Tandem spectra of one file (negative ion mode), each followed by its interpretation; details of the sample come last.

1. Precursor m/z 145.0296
pic 83.0503 intensité 49
pic 99.0454 intensité 31
pic 99.0816 intensité 38
pic 101.0609 intensité 91
pic 117.0346 intensité 999 C8H5O- loss of CO
pic 145.0297 intensité 947 C9H5O2- precursor
Interpretation: C9H5O2-; most likely C9H6O2 as [M-H]-. No structure assigned. Estimated probability 0.99. Energy setting: 27.5.
Ranked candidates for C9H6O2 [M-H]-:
Coumarin, O=c1ccc2ccccc2o1 (0.30)
4-hydroxyinden-1-one, O=C1C=Cc2c(O)cccc21 (0.23)
2-hydroxyinden-1-one, O=C1C(O)=Cc2ccccc21 (0.10)
3-hydroxyinden-1-one, O=C1C=C(O)c2ccccc21 (0.04)
not listed (0.33)

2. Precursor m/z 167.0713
pic 67.0189 intensité 42 C4H3O- loss of C5H8O2
pic 79.0554 intensité 31
pic 81.0346 intensité 115 C5H5O- loss of C4H6O2
pic 91.0188 intensité 31
pic 95.0502 intensité 283 C6H7O- loss of C3H4O2
pic 97.0295 intensité 64 C5H5O2- loss of C4H6O
pic 108.0217 intensité 41
pic 123.0452 intensité 999 C7H7O2- loss of C2H4O
pic 139.0403 intensité 60 C7H7O3- loss of C2H4
pic 152.0116 intensité 40
pic 167.0713 intensité 68 C9H11O3- precursor
Interpretation: C9H11O3-; most likely C9H12O3 as [M-H]-. No structure assigned. Estimated probability 0.98. Energy setting: 27.5.
Ranked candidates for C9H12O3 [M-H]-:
Orcinotriol, CC(O)Cc1cc(O)cc(O)c1 (0.26)
1-(furan-3-yl)-4-hydroxypentan-2-one, CC(O)CC(=O)Cc1ccoc1 (0.08)
2-(furan-2-yl)-4,5-dimethyl-1,3-dioxolane, CC1OC(c2ccco2)OC1C (0.06)
2-(2-hydroxypropyl)-6-methylpyran-4-one, Cc1cc(=O)cc(CC(C)O)o1 (0.05)
not listed (0.55)

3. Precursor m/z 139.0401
pic 124.0165 intensité 999 C6H4O3-•
pic 139.0401 intensité 279 C7H7O3- precursor
Interpretation: Ion formula C7H7O3-; adduct and structure open. Estimated probability 1.00. Energy setting: 27.5.

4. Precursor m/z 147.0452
pic 57.0346 intensité 17
pic 59.0138 intensité 95 C2H3O2- loss of C7H4
pic 71.0138 intensité 68 C3H3O2- loss of C6H4
pic 75.0088 intensité 33
pic 85.0294 intensité 108
pic 99.0085 intensité 89
pic 101.0244 intensité 26
pic 101.0609 intensité 20
pic 103.0403 intensité 25
pic 103.0554 intensité 193 C8H7- loss of CO2
pic 119.0501 intensité 30 C8H7O- loss of CO
pic 129.0190 intensité 26
pic 147.0453 intensité 999 C9H7O2- precursor
Interpretation: Ion formula C9H7O2-; adduct and structure open. Estimated probability 1.00. Energy setting: 27.5.

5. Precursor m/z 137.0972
pic 57.0346 intensité 171 C3H5O- loss of C6H8
pic 81.0345 intensité 31
pic 83.0502 intensité 148 C5H7O- loss of C4H6
pic 93.0345 intensité 999 C6H5O- loss of C3H8
pic 135.0819 intensité 69
pic 137.0973 intensité 662 C9H13O- precursor
Interpretation: C9H13O-; most likely C9H14O as [M-H]-. No structure assigned. Estimated probability 0.92. Energy setting: 27.5.
Ranked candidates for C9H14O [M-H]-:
nona-1,3,5-trien-1-ol, CCCC=CC=CC=CO (0.21)
4-propylcyclohexa-1,5-dien-1-ol, CCCC1C=CC(O)=CC1 (0.12)
nona-1,3,5-trien-4-ol, C=CC=C(O)C=CCCC (0.07)
2-pentylfuran, CCCCCc1ccco1 (0.05)
not listed (0.55)

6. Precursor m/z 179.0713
pic 135.0454 intensité 56 C8H7O2- loss of C2H4O
pic 146.0374 intensité 999 C9H6O2-•
pic 161.0606 intensité 159 C10H9O2- loss of H2O
pic 164.0479 intensité 605 C9H8O3-•
pic 179.0716 intensité 102 C10H11O3- precursor
Interpretation: Ion formula C10H11O3-; adduct and structure open. Likely class: Phenols. Estimated probability 1.00. Energy setting: 27.5.

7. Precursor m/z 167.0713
pic 108.0216 intensité 15
pic 122.0374 intensité 286 C7H6O2-•
pic 123.0451 intensité 18 C7H7O2- loss of C2H4O
pic 124.0166 intensité 17
pic 137.0609 intensité 24 C8H9O2- loss of CH2O
pic 139.0402 intensité 16 C7H7O3- loss of C2H4
pic 152.0114 intensité 17
pic 167.0714 intensité 999 C9H11O3- precursor
Interpretation: C9H11O3-; most likely C9H12O3 as [M-H]-. No structure assigned. Estimated probability 0.98. Energy setting: 27.5.
Ranked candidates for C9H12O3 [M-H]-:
4-(3-hydroxypropyl)benzene-1,2-diol, OCCCc1ccc(O)c(O)c1 (0.48)
not listed (0.52)

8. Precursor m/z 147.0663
pic 57.0345 intensité 154 C3H5O- loss of C3H6O3
pic 73.0294 intensité 83 C3H5O2- loss of C3H6O2
pic 85.0295 intensité 947 C4H5O2- loss of C2H6O2
pic 101.0244 intensité 399 C4H5O3- loss of C2H6O
pic 101.0608 intensité 84 C5H9O2- loss of CH2O2
pic 103.0401 intensité 387 C4H7O3- loss of C2H4O
pic 147.0663 intensité 999 C6H11O4- precursor
Interpretation: Ion formula C6H11O4-; adduct and structure open. Estimated probability 1.00. Energy setting: 27.5.

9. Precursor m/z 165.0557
pic 93.0346 intensité 145 C6H5O- loss of C3H4O2
pic 119.0502 intensité 49 C8H7O- loss of CH2O2
pic 121.0296 intensité 493 C7H5O2- loss of C2H4O
pic 122.0374 intensité 202 C7H6O2-•
pic 123.0452 intensité 999 C7H7O2- loss of C2H2O
pic 137.0244 intensité 153 C7H5O3- loss of C2H4
pic 150.0324 intensité 121 C8H6O3-•
pic 165.0556 intensité 663 C9H9O3- precursor
Interpretation: Ion formula C9H9O3-; adduct and structure open. Estimated probability 1.00. Energy setting: 27.5.

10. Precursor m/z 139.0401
pic 124.0166 intensité 999 C6H4O3-•
pic 139.0401 intensité 330 C7H7O3- precursor
Interpretation: Ion formula C7H7O3-; adduct and structure open. Estimated probability 1.00. Energy setting: 27.5.

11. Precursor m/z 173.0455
pic 59.0138 intensité 41 C2H3O2- acetate or sugar cross-ring ion
pic 67.0189 intensité 185
pic 69.0345 intensité 47 C4H5O- loss of C3H4O4
pic 71.0139 intensité 80 C3H3O2- loss of C4H6O3
pic 73.0295 intensité 180 C3H5O2- loss of C4H4O3
pic 83.0502 intensité 109 C5H7O- loss of C2H2O4
pic 85.0295 intensité 64 C4H5O2- loss of C3H4O3
pic 93.0346 intensité 999 C6H5O- loss of CH4O4
pic 99.0089 intensité 59 C4H3O3- loss of C3H6O2
pic 99.0452 intensité 50 C5H7O2- loss of C2H2O3
pic 111.0088 intensité 86
pic 111.0452 intensité 240 C6H7O2- loss of CH2O3
pic 111.0815 intensité 55
pic 123.0089 intensité 35
pic 137.0248 intensité 106 C7H5O3- loss of 2 H2O
pic 155.0350 intensité 55 C7H7O4- loss of H2O
pic 173.0455 intensité 827 C7H9O5- precursor
Interpretation: [M-H]-, C7H10O5, C(=O)(O)C1=CC(O)C(O)C(O)C1, shikimic acid [level 2]. Energy setting: 27.5.

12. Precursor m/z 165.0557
pic 58.0061 intensité 57
pic 59.0138 intensité 37
pic 75.0087 intensité 195 C2H3O3- loss of C7H6
pic 87.0087 intensité 166 C3H3O3- loss of C6H6
pic 93.0346 intensité 109 C6H5O- loss of C3H4O2
pic 99.0089 intensité 42 C4H3O3- loss of C5H6
pic 105.0194 intensité 136
pic 107.0502 intensité 41 C7H7O- loss of C2H2O2
pic 119.0502 intensité 59 C8H7O- loss of CH2O2
pic 121.0295 intensité 471 C7H5O2- loss of C2H4O
pic 122.0374 intensité 59
pic 135.0453 intensité 44 C8H7O2- loss of CH2O
pic 137.0247 intensité 52 C7H5O3- loss of C2H4
pic 150.0323 intensité 999 C8H6O3-•
pic 165.0557 intensité 108 C9H9O3- precursor
Interpretation: Ion formula C9H9O3-; adduct and structure open. Likely class: Phenols. Estimated probability 1.00. Energy setting: 27.5.

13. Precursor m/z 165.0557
pic 67.0189 intensité 47 C4H3O- loss of C5H6O2
pic 81.0345 intensité 39
pic 93.0346 intensité 208 C6H5O- loss of C3H4O2
pic 109.0294 intensité 109 C6H5O2- loss of C3H4O
pic 121.0295 intensité 585 C7H5O2- loss of C2H4O
pic 122.0374 intensité 233 C7H6O2-•
pic 123.0452 intensité 40 C7H7O2- loss of C2H2O
pic 136.0168 intensité 34
pic 137.0245 intensité 458 C7H5O3- loss of C2H4
pic 149.0244 intensité 34
pic 150.0322 intensité 999 C8H6O3-•
pic 165.0553 intensité 124 C9H9O3- precursor
Interpretation: Ion formula C9H9O3-; adduct and structure open. Estimated probability 1.00. Energy setting: 27.5.

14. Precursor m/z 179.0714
pic 59.0139 intensité 319 C2H3O2- loss of C8H8O
pic 69.0345 intensité 65 C4H5O- loss of C6H6O2
pic 71.0138 intensité 327 C3H3O2- loss of C7H8O
pic 73.0293 intensité 26 C3H5O2- loss of C7H6O
pic 81.0347 intensité 132 C5H5O- loss of C5H6O2
pic 83.0139 intensité 24 C4H3O2- loss of C6H8O
pic 85.0294 intensité 85 C4H5O2- loss of C6H6O
pic 87.0087 intensité 282 C3H3O3- loss of C7H8
pic 89.0245 intensité 132 C3H5O3- loss of C7H6
pic 95.0501 intensité 27 C6H7O- loss of C4H4O2
pic 97.0297 intensité 23 C5H5O2- loss of C5H6O
pic 99.0087 intensité 55 C4H3O3- loss of C6H8
pic 101.0243 intensité 80 C4H5O3- loss of C6H6
pic 107.0502 intensité 112 C7H7O- loss of C3H4O2
pic 109.0659 intensité 214 C7H9O- loss of C3H2O2
pic 113.0249 intensité 23 C5H5O3- loss of C5H6
pic 117.0194 intensité 32
pic 121.0296 intensité 107 C7H5O2- loss of C3H6O
pic 121.0660 intensité 112 C8H9O- loss of C2H2O2
pic 122.0371 intensité 60 C7H6O2-•
pic 123.0453 intensité 61 C7H7O2- loss of C3H4O
pic 123.0814 intensité 56 C8H11O- loss of C2O2
pic 133.0660 intensité 199 C9H9O- loss of CH2O2
pic 135.0452 intensité 431 C8H7O2- loss of C2H4O
pic 135.0815 intensité 64 C9H11O- loss of CO2
pic 136.0531 intensité 110 C8H8O2-•
pic 141.0190 intensité 28
pic 146.0376 intensité 27
pic 149.0609 intensité 153 C9H9O2- loss of CH2O
pic 150.0688 intensité 85 C9H10O2-•
pic 151.0035 intensité 115
pic 151.0764 intensité 542 C9H11O2- loss of CO
pic 161.0454 intensité 169
pic 161.0607 intensité 155 C10H9O2- loss of H2O
pic 164.0483 intensité 193 C9H8O3-•
pic 179.0714 intensité 999 C10H11O3- precursor
Interpretation: Ion formula C10H11O3-; adduct and structure open. Estimated probability 1.00. Energy setting: 27.5.

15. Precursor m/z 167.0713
pic 108.0215 intensité 33 C6H4O2-•
pic 111.0449 intensité 11 C6H7O2- loss of C3H4O
pic 121.0298 intensité 8
pic 122.0374 intensité 224 C7H6O2-•
pic 123.0455 intensité 35 C7H7O2- loss of C2H4O
pic 124.0166 intensité 8
pic 137.0242 intensité 8
pic 137.0608 intensité 10 C8H9O2- loss of CH2O
pic 138.0320 intensité 19
pic 139.0403 intensité 45 C7H7O3- loss of C2H4
pic 152.0116 intensité 90
pic 167.0713 intensité 999 C9H11O3- precursor
Interpretation: C9H11O3-; most likely C9H12O3 as [M-H]-. No structure assigned. Estimated probability 0.98. Energy setting: 27.5.
Ranked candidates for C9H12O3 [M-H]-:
4-(3-hydroxypropyl)benzene-1,2-diol, OCCCc1ccc(O)c(O)c1 (0.48)
not listed (0.52)

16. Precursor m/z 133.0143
pic 71.0138 intensité 499 C3H3O2- loss of CH2O3
pic 72.9931 intensité 101 C2HO3- loss of C2H4O2
pic 89.0244 intensité 70 C3H5O3- loss of CO2
pic 115.0037 intensité 999 C4H3O4- loss of H2O
pic 133.0143 intensité 288 C4H5O5- precursor
Interpretation: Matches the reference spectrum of Malic acid. Formula C4H6O5, ion [M-H]-, structure O=C(O)CC(O)C(=O)O. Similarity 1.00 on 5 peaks. Energy setting: 27.5.

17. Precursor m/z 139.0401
pic 65.0033 intensité 100 C4HO- loss of C3H6O2
pic 65.0397 intensité 69 C5H5- loss of C2H2O3
pic 67.0189 intensité 231 C4H3O- loss of C3H4O2
pic 77.0397 intensité 222 C6H5- loss of CH2O3
pic 81.0345 intensité 193 C5H5O- loss of C2H2O2
pic 93.0345 intensité 149 C6H5O- loss of CH2O2
pic 109.0295 intensité 999 C6H5O2- loss of CH2O
pic 111.0089 intensité 53 C5H3O3- loss of C2H4
pic 121.0295 intensité 235 C7H5O2- loss of H2O
pic 124.0166 intensité 33
pic 139.0401 intensité 47 C7H7O3- precursor
Interpretation: Ion formula C7H7O3-; adduct and structure open. Estimated probability 1.00. Energy setting: 27.5.

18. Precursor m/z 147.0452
pic 59.0138 intensité 12 C2H3O2- loss of C7H4
pic 71.0137 intensité 5 C3H3O2- loss of C6H4
pic 85.0295 intensité 16
pic 99.0086 intensité 7
pic 119.0501 intensité 38 C8H7O- loss of CO
pic 147.0452 intensité 999 C9H7O2- precursor
Interpretation: Ion formula C9H7O2-; adduct and structure open. Estimated probability 1.00. Energy setting: 27.5.

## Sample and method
Source given for the study: Taxus wallichiana var. chinensis
Acquired on: Q Exactive
Data set: Reference metabolome of Taxus wallichiana var. chinensis, several tissues, redundant spectra removed
